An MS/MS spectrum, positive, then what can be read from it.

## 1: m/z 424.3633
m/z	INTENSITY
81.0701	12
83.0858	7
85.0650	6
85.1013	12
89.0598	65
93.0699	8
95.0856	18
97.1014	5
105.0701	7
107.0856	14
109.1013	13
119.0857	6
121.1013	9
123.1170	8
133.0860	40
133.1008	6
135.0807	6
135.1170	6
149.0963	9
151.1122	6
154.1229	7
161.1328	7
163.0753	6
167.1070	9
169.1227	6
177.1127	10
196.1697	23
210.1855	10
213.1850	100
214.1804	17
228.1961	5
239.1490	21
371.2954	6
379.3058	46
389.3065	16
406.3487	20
Ion formula C22H50NO6+; adduct and structure open. Class: Organooxygen compounds. Confidence 0.99. Retention time: 10.4 min.
Peak formulas, by exact mass: 379.3058 = C20H43O6+ loss of C2H7N; 239.1490 = C10H23O6+ loss of C12H27N; 228.1961 = C13H26NO2+ loss of C9H24O4; 214.1804 = C12H24NO2+; 213.1850 = C13H25O2+; 210.1855 = C13H24NO+; 196.1697 = C12H22NO+; 169.1227 = C10H17O2+; 167.1070 = C10H15O2+; 161.1328 = C12H17+; 154.1229 = C9H16NO+; 151.1122 = C10H15O+; 149.0963 = C10H13O+; 135.1170 = C10H15+; 135.0807 = C9H11O+; 133.1008 = C10H13+; 123.1170 = C9H15+; 121.1013 = C9H13+; 119.0857 = C9H11+; 109.1013 = C8H13+; 107.0856 = C8H11+; 105.0701 = C8H9+; 97.1014 = C7H13+; 95.0856 = C7H11+; 93.0699 = C7H9+; 85.1013 = C6H13+; 85.0650 = C5H9O+; 83.0858 = C6H11+; 81.0701 = C6H9+

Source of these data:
Source given for the study: environmental samples
Acquired on: Q Exactive
Study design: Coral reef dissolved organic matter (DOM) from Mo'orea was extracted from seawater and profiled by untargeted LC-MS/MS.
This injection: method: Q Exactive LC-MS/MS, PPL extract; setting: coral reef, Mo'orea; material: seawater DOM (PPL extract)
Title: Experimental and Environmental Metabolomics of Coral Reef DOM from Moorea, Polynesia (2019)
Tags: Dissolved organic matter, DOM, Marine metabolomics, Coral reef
